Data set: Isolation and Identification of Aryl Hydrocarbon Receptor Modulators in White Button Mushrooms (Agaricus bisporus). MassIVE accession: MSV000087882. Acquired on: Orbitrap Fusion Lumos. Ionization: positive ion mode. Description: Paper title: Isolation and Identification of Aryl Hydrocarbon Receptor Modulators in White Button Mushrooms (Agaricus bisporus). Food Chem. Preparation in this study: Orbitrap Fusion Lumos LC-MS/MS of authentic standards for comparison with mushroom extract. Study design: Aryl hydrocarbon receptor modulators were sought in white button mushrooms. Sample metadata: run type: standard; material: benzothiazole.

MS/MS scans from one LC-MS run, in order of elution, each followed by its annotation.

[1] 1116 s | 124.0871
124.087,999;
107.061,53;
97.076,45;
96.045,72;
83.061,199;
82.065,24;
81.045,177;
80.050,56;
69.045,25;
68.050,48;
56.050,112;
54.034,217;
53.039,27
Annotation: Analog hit: 5-methylcytosine | Cc1cnc(=O)[nH]c1N | [M+H]+ | delta -1.9793 | +CH2 -O. So [M+H]+ of C6H9N3. The link is tentative.
Assigned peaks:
54.034 C3H4N+ (C3H6N2 lost)
56.050 C3H6N+ (C3H4N2 lost)
69.045 C3H5N2+ (C3H5N lost)
80.050 C5H6N+ (CH4N2 lost)
81.045 C4H5N2+ (C2H5N lost)
83.061 C4H7N2+ (C2H3N lost)
107.061 C6H7N2+ (NH3 lost)
124.087 C6H10N3+ precursor

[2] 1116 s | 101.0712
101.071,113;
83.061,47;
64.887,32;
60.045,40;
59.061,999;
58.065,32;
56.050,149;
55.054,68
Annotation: Ion C4H9N2O+, likely [M+H]+ of C4H8N2O; structure open. Likely class: Carboxylic acids and derivatives.
Candidates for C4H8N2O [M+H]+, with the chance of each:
0.20 N-(1-aminoethylidene)acetamide, CC(=O)N=C(C)N
0.05 N-(methyliminomethyl)acetamide, CN=CNC(C)=O
0.75 something else
Assigned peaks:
56.050 C3H6N+ (CH3NO lost)
59.061 C2H7N2+ (C2H2O lost)
60.045 C2H6NO+ (C2H3N lost)
83.061 C4H7N2+ (H2O lost)
101.071 C4H9N2O+ precursor

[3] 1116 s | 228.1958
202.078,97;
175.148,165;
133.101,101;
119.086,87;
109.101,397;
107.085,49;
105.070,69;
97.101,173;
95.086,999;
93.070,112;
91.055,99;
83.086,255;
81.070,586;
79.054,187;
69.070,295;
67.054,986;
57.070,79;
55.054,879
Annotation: Composition C13H26NO2+; not identified further.
Assigned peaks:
55.054 C4H7+
57.070 C4H9+
67.054 C5H7+
69.070 C5H9+
79.054 C6H7+
81.070 C6H9+
83.086 C6H11+
91.055 C7H7+
93.070 C7H9+
95.086 C7H11+
97.101 C7H13+
105.070 C8H9+
107.085 C8H11+
109.101 C8H13+
119.086 C9H11+
133.101 C10H13+ (C3H13NO2 lost)
175.148 C13H19+ (2 H2O + NH3 lost)

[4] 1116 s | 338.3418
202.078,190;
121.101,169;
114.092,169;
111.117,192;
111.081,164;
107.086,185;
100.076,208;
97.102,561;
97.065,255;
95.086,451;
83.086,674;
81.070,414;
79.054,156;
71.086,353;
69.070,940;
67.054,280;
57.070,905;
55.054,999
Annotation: FA 22:1 amide, C22H43NO, [M+H]+ (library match). Compound class: fatty acid amide.
Assigned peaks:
55.054 C4H7+
57.070 C4H9+
67.054 C5H7+
69.070 C5H9+
71.086 C5H11+
81.070 C6H9+
83.086 C6H11+
95.086 C7H11+
97.065 C6H9O+
97.102 C7H13+
100.076 C5H10NO+
107.086 C8H11+
111.081 C7H11O+
111.117 C8H15+
114.092 C6H12NO+
121.101 C9H13+

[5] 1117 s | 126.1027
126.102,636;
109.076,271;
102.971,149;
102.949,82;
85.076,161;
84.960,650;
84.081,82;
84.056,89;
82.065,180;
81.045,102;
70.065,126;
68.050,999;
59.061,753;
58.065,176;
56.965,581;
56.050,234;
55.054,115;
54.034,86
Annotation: Composition C6H12N3+; not identified further.
Assigned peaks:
54.034 C3H4N+ (C3H8N2 lost)
55.054 C4H7+ (C2H5N3 lost)
56.050 C3H6N+ (C3H6N2 lost)
58.065 C3H8N+ (C3H4N2 lost)
59.061 C2H7N2+ (C4H5N lost)
68.050 C4H6N+ (C2H6N2 lost)
70.065 C4H8N+ (C2H4N2 lost)
81.045 C4H5N2+ (C2H7N lost)
82.065 C5H8N+ (CH4N2 lost)
84.056 C3H6N3+ (C3H6 lost)
84.081 C5H10N+ (CH2N2 lost)
85.076 C4H9N2+ (C2H3N lost)
109.076 C6H9N2+ (NH3 lost)
126.102 C6H12N3+ precursor

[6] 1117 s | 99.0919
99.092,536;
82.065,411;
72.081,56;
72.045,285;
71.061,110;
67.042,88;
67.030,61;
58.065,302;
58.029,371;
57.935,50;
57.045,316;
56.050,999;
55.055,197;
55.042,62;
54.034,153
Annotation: Composition C5H11N2+; not identified further.
Assigned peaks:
54.034 C3H4N+ (C2H7N lost)
55.055 C4H7+ (CH4N2 lost)
56.050 C3H6N+ (C2H5N lost)
57.045 C2H5N2+ (C3H6 lost)
58.065 C3H8N+ (C2H3N lost)
71.061 C3H7N2+ (C2H4 lost)
72.081 C4H10N+ (HCN lost)
82.065 C5H8N+ (NH3 lost)
99.092 C5H11N2+ precursor

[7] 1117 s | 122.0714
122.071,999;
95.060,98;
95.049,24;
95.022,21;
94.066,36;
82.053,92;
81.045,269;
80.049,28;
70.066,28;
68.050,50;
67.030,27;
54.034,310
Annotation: Composition C6H8N3+; not identified further.
Assigned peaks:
54.034 C3H4N+ (C3H4N2 lost)
67.030 C3H3N2+ (C3H5N lost)
68.050 C4H6N+ (C2H2N2 lost)
80.049 C5H6N+ (CH2N2 lost)
81.045 C4H5N2+ (C2H3N lost)
95.060 C5H7N2+ (HCN lost)
122.071 C6H8N3+ precursor

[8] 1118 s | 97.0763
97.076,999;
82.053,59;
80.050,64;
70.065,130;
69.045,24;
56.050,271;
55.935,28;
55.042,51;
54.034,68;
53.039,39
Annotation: Composition C5H9N2+; not identified further.
Assigned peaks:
53.039 C4H5+ (CH4N2 lost)
54.034 C3H4N+ (C2H5N lost)
56.050 C3H6N+ (C2H3N lost)
69.045 C3H5N2+ (C2H4 lost)
70.065 C4H8N+ (HCN lost)
80.050 C5H6N+ (NH3 lost)
97.076 C5H9N2+ precursor

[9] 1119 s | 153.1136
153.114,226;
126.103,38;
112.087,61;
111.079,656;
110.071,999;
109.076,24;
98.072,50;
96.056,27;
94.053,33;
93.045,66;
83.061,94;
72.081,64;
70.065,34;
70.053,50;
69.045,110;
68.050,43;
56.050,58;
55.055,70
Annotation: Composition C7H13N4+; not identified further. Likely class: Azoles.
Assigned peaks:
55.055 C4H7+ (C3H6N4 lost)
56.050 C3H6N+ (C4H7N3 lost)
68.050 C4H6N+ (C3H7N3 lost)
69.045 C3H5N2+ (C4H8N2 lost)
72.081 C4H10N+ (C3H3N3 lost)
83.061 C4H7N2+ (C3H6N2 lost)
93.045 C5H5N2+ (C2H8N2 lost)
98.072 C4H8N3+ (C3H5N lost)
110.071 C5H8N3+ (C2H5N lost)
112.087 C5H10N3+ (C2H3N lost)
153.114 C7H13N4+ precursor

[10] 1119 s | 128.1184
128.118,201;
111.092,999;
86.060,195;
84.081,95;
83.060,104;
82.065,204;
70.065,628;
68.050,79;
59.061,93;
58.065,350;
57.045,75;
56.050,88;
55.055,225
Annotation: Composition C6H14N3+; not identified further.
Candidates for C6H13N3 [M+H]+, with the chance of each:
0.05 3-(3-aminopropylamino)propanenitrile, N#CCCNCCCN
0.05 (2-methyl-1,4,5,6-tetrahydropyrimidin-6-yl)methanamine, CC1=NCCC(CN)N1
0.90 something else
Assigned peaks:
55.055 C4H7+ (C2H7N3 lost)
56.050 C3H6N+ (C3H8N2 lost)
57.045 C2H5N2+ (C4H9N lost)
58.065 C3H8N+ (C3H6N2 lost)
59.061 C2H7N2+ (C4H7N lost)
68.050 C4H6N+ (C2H8N2 lost)
70.065 C4H8N+ (C2H6N2 lost)
82.065 C5H8N+ (CH6N2 lost)
83.060 C4H7N2+ (C2H7N lost)
84.081 C5H10N+ (CH4N2 lost)
111.092 C6H11N2+ (NH3 lost)
128.118 C6H14N3+ precursor

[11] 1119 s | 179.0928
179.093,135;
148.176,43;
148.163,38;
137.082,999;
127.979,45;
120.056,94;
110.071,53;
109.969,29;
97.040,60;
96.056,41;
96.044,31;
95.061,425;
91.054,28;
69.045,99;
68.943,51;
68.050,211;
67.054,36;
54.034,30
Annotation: Composition C8H11N4O+; not identified further.
Assigned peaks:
68.050 C4H6N+
69.045 C3H5N2+
95.061 C5H7N2+ (C3H4N2O lost)
96.056 C4H6N3+ (C4H5NO lost)
97.040 C4H5N2O+ (C4H6N2 lost)
110.071 C5H8N3+ (C3H3NO lost)
120.056 C6H6N3+ (C2H5NO lost)
137.082 C6H9N4+ (C2H2O lost)
179.093 C8H11N4O+ precursor

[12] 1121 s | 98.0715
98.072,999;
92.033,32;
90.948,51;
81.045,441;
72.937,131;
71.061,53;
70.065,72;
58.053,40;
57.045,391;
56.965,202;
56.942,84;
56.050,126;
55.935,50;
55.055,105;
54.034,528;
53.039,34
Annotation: Composition C4H8N3+; not identified further.
Assigned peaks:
54.034 C3H4N+ (CH4N2 lost)
56.050 C3H6N+ (CH2N2 lost)
57.045 C2H5N2+ (C2H3N lost)
71.061 C3H7N2+ (HCN lost)
81.045 C4H5N2+ (NH3 lost)
98.072 C4H8N3+ precursor

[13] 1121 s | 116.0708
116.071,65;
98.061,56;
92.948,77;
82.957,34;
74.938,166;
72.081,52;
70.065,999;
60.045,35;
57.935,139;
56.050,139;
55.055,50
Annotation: Ion C5H10NO2+, likely [M+H]+ of C5H9NO2; structure open.
Candidates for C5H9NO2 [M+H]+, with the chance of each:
0.23 Proline, O=C(O)C1CCCN1
0.06 4-iminopentanoic acid, CC(=N)CCC(=O)O
0.71 something else
Assigned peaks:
55.055 C4H7+ (CH3NO2 lost)
56.050 C3H6N+ (C2H4O2 lost)
70.065 C4H8N+ (CH2O2 lost)
72.081 C4H10N+ (CO2 lost)
98.061 C5H8NO+ (H2O lost)
116.071 C5H10NO2+ precursor

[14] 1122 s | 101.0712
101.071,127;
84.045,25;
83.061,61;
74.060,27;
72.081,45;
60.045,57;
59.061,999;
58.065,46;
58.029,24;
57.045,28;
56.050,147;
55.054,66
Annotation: Ion C4H9N2O+, likely [M+H]+ of C4H8N2O; structure open. Likely class: Carboxylic acids and derivatives.
Candidates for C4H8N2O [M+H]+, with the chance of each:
0.20 N-(1-aminoethylidene)acetamide, CC(=O)N=C(C)N
0.05 N-(methyliminomethyl)acetamide, CN=CNC(C)=O
0.75 something else
Assigned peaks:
56.050 C3H6N+ (CH3NO lost)
58.065 C3H8N+ (HNCO lost)
59.061 C2H7N2+ (C2H2O lost)
60.045 C2H6NO+ (C2H3N lost)
83.061 C4H7N2+ (H2O lost)
101.071 C4H9N2O+ precursor

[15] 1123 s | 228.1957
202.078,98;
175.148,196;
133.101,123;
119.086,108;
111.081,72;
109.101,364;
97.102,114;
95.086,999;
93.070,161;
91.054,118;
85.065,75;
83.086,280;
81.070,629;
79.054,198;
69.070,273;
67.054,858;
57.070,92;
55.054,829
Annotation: Composition C13H26NO2+; not identified further.
Assigned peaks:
55.054 C4H7+
57.070 C4H9+
67.054 C5H7+
69.070 C5H9+
79.054 C6H7+
81.070 C6H9+
83.086 C6H11+
85.065 C5H9O+
91.054 C7H7+
93.070 C7H9+
95.086 C7H11+
97.102 C7H13+
109.101 C8H13+
111.081 C7H11O+
119.086 C9H11+
133.101 C10H13+ (C3H13NO2 lost)
175.148 C13H19+ (2 H2O + NH3 lost)

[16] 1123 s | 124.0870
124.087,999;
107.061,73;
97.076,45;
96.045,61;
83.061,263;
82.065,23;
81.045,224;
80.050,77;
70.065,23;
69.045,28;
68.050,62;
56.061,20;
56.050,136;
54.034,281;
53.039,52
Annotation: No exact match. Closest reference: 5-methylcytosine, Cc1cnc(=O)[nH]c1N ([M+H]+ 126.0662), shifted by -1.9793 (+CH2 -O). Ion C6H10N3+, neutral C6H9N3. The scaffold is a hypothesis.
Assigned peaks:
54.034 C3H4N+ (C3H6N2 lost)
56.050 C3H6N+ (C3H4N2 lost)
69.045 C3H5N2+ (C3H5N lost)
80.050 C5H6N+ (CH4N2 lost)
81.045 C4H5N2+ (C2H5N lost)
83.061 C4H7N2+ (C2H3N lost)
107.061 C6H7N2+ (NH3 lost)
124.087 C6H10N3+ precursor

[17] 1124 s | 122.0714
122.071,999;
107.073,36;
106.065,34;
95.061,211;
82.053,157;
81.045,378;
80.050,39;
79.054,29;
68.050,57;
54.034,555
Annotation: Composition C6H8N3+; not identified further.
Assigned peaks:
54.034 C3H4N+ (C3H4N2 lost)
68.050 C4H6N+ (C2H2N2 lost)
80.050 C5H6N+ (CH2N2 lost)
81.045 C4H5N2+ (C2H3N lost)
95.061 C5H7N2+ (HCN lost)
122.071 C6H8N3+ precursor

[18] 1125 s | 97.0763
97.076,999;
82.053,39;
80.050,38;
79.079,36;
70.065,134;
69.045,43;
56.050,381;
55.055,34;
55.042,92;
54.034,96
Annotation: Composition C5H9N2+; not identified further.
Assigned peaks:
54.034 C3H4N+ (C2H5N lost)
55.055 C4H7+ (CH2N2 lost)
56.050 C3H6N+ (C2H3N lost)
69.045 C3H5N2+ (C2H4 lost)
70.065 C4H8N+ (HCN lost)
80.050 C5H6N+ (NH3 lost)
97.076 C5H9N2+ precursor

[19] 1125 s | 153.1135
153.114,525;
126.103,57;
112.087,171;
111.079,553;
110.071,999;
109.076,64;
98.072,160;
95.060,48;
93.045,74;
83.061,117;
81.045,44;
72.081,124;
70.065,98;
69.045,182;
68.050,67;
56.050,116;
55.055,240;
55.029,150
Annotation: Ion C7H13N4+, likely [M+H]+ of C7H12N4; structure open. Likely class: Azoles.
Assigned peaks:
55.029 C2H3N2+ (C5H10N2 lost)
55.055 C4H7+ (C3H6N4 lost)
56.050 C3H6N+ (C4H7N3 lost)
68.050 C4H6N+ (C3H7N3 lost)
69.045 C3H5N2+ (C4H8N2 lost)
70.065 C4H8N+ (C3H5N3 lost)
72.081 C4H10N+ (C3H3N3 lost)
81.045 C4H5N2+ (C3H8N2 lost)
83.061 C4H7N2+ (C3H6N2 lost)
93.045 C5H5N2+ (C2H8N2 lost)
95.060 C5H7N2+ (C2H6N2 lost)
98.072 C4H8N3+ (C3H5N lost)
109.076 C6H9N2+ (CH4N2 lost)
110.071 C5H8N3+ (C2H5N lost)
112.087 C5H10N3+ (C2H3N lost)
126.103 C6H12N3+ (HCN lost)
153.114 C7H13N4+ precursor

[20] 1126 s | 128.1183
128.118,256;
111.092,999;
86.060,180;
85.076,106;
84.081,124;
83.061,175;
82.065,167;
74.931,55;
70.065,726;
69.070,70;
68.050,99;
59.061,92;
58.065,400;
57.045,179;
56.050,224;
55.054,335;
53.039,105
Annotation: Composition C6H14N3+; not identified further.
Candidates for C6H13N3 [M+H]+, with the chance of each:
0.05 3-(3-aminopropylamino)propanenitrile, N#CCCNCCCN
0.05 (2-methyl-1,4,5,6-tetrahydropyrimidin-6-yl)methanamine, CC1=NCCC(CN)N1
0.90 something else
Assigned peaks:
53.039 C4H5+ (C2H9N3 lost)
55.054 C4H7+ (C2H7N3 lost)
56.050 C3H6N+ (C3H8N2 lost)
57.045 C2H5N2+ (C4H9N lost)
58.065 C3H8N+ (C3H6N2 lost)
59.061 C2H7N2+ (C4H7N lost)
68.050 C4H6N+ (C2H8N2 lost)
69.070 C5H9+ (CH5N3 lost)
70.065 C4H8N+ (C2H6N2 lost)
82.065 C5H8N+ (CH6N2 lost)
83.061 C4H7N2+ (C2H7N lost)
84.081 C5H10N+ (CH4N2 lost)
85.076 C4H9N2+ (C2H5N lost)
111.092 C6H11N2+ (NH3 lost)
128.118 C6H14N3+ precursor

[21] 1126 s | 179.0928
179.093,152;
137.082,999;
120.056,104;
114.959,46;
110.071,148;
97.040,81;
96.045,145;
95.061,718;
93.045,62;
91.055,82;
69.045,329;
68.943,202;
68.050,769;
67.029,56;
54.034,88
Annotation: Composition C8H11N4O+; not identified further.
Assigned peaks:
54.034 C3H4N+
67.029 C3H3N2+
68.050 C4H6N+
69.045 C3H5N2+
93.045 C5H5N2+ (C3H6N2O lost)
95.061 C5H7N2+ (C3H4N2O lost)
96.045 C5H6NO+ (C3H5N3 lost)
97.040 C4H5N2O+ (C4H6N2 lost)
110.071 C5H8N3+ (C3H3NO lost)
120.056 C6H6N3+ (C2H5NO lost)
137.082 C6H9N4+ (C2H2O lost)
179.093 C8H11N4O+ precursor

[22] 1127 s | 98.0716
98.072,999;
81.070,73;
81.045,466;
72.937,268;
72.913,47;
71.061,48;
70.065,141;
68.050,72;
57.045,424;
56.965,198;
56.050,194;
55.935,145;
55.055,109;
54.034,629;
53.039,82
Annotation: Composition C4H8N3+; not identified further.
Assigned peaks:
54.034 C3H4N+ (CH4N2 lost)
56.050 C3H6N+ (CH2N2 lost)
57.045 C2H5N2+ (C2H3N lost)
71.061 C3H7N2+ (HCN lost)
81.045 C4H5N2+ (NH3 lost)
98.072 C4H8N3+ precursor

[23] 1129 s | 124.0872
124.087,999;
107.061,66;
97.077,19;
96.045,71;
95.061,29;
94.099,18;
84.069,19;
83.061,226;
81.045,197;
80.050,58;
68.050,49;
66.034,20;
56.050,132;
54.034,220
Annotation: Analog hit: 5-methylcytosine | Cc1cnc(=O)[nH]c1N | [M+H]+ | delta -1.9793 | +CH2 -O. Formula C6H9N3, [M+H]+. The formula is firmer than the structure.
Assigned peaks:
54.034 C3H4N+ (C3H6N2 lost)
56.050 C3H6N+ (C3H4N2 lost)
66.034 C4H4N+ (C2H6N2 lost)
80.050 C5H6N+ (CH4N2 lost)
81.045 C4H5N2+ (C2H5N lost)
83.061 C4H7N2+ (C2H3N lost)
107.061 C6H7N2+ (NH3 lost)
124.087 C6H10N3+ precursor

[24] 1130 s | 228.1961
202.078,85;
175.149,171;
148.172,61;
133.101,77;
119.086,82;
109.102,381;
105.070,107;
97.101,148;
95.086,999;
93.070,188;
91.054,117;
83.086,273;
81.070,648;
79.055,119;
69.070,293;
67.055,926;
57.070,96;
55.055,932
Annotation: Composition C13H26NO2+; not identified further.
Assigned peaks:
55.055 C4H7+
57.070 C4H9+
67.055 C5H7+
69.070 C5H9+
79.055 C6H7+
81.070 C6H9+
83.086 C6H11+
91.054 C7H7+
93.070 C7H9+
95.086 C7H11+
97.101 C7H13+
105.070 C8H9+
109.102 C8H13+
119.086 C9H11+
133.101 C10H13+ (C3H13NO2 lost)
175.149 C13H19+ (2 H2O + NH3 lost)

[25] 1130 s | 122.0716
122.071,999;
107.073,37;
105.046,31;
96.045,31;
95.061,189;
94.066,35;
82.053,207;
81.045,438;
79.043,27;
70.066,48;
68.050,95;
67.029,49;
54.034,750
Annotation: Composition C6H8N3+; not identified further.
Assigned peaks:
54.034 C3H4N+ (C3H4N2 lost)
67.029 C3H3N2+ (C3H5N lost)
68.050 C4H6N+ (C2H2N2 lost)
81.045 C4H5N2+ (C2H3N lost)
95.061 C5H7N2+ (HCN lost)
105.046 C6H5N2+ (NH3 lost)
122.071 C6H8N3+ precursor

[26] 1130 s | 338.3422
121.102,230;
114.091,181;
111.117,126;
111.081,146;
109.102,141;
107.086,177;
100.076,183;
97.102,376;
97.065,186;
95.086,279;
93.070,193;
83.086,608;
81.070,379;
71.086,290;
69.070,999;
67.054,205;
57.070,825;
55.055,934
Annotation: [M+H]+ of FA 22:1 amide, C22H43NO; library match, given at the level the spectrum supports. Belongs to fatty acid amide.
Assigned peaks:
55.055 C4H7+
57.070 C4H9+
67.054 C5H7+
69.070 C5H9+
71.086 C5H11+
81.070 C6H9+
83.086 C6H11+
93.070 C7H9+
95.086 C7H11+
97.065 C6H9O+
97.102 C7H13+
100.076 C5H10NO+
107.086 C8H11+
109.102 C8H13+
111.081 C7H11O+
111.117 C8H15+
114.091 C6H12NO+
121.102 C9H13+

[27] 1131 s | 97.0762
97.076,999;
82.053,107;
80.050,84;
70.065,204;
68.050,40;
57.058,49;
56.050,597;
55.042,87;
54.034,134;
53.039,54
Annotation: Composition C5H9N2+; not identified further.
Assigned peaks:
53.039 C4H5+ (CH4N2 lost)
54.034 C3H4N+ (C2H5N lost)
56.050 C3H6N+ (C2H3N lost)
68.050 C4H6N+ (CH3N lost)
70.065 C4H8N+ (HCN lost)
80.050 C5H6N+ (NH3 lost)
97.076 C5H9N2+ precursor

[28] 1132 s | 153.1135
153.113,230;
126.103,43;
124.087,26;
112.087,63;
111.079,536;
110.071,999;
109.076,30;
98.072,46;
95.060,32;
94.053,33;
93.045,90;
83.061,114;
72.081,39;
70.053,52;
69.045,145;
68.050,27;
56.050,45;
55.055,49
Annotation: Composition C7H13N4+; not identified further. Likely class: Azoles.
Assigned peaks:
55.055 C4H7+ (C3H6N4 lost)
56.050 C3H6N+ (C4H7N3 lost)
69.045 C3H5N2+ (C4H8N2 lost)
83.061 C4H7N2+ (C3H6N2 lost)
93.045 C5H5N2+ (C2H8N2 lost)
98.072 C4H8N3+ (C3H5N lost)
110.071 C5H8N3+ (C2H5N lost)
112.087 C5H10N3+ (C2H3N lost)
126.103 C6H12N3+ (HCN lost)
153.113 C7H13N4+ precursor

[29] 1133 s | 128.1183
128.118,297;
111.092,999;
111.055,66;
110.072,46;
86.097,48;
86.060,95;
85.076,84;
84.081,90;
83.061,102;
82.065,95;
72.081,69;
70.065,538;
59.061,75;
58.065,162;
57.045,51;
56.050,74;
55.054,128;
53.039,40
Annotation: Ion C6H14N3+, likely [M+H]+ of C6H13N3; structure open.
Assigned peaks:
53.039 C4H5+ (C2H9N3 lost)
55.054 C4H7+ (C2H7N3 lost)
56.050 C3H6N+ (C3H8N2 lost)
57.045 C2H5N2+ (C4H9N lost)
58.065 C3H8N+ (C3H6N2 lost)
59.061 C2H7N2+ (C4H7N lost)
70.065 C4H8N+ (C2H6N2 lost)
72.081 C4H10N+ (C2H4N2 lost)
82.065 C5H8N+ (CH6N2 lost)
83.061 C4H7N2+ (C2H7N lost)
84.081 C5H10N+ (CH4N2 lost)
85.076 C4H9N2+ (C2H5N lost)
86.097 C5H12N+ (CH2N2 lost)
111.092 C6H11N2+ (NH3 lost)
128.118 C6H14N3+ precursor
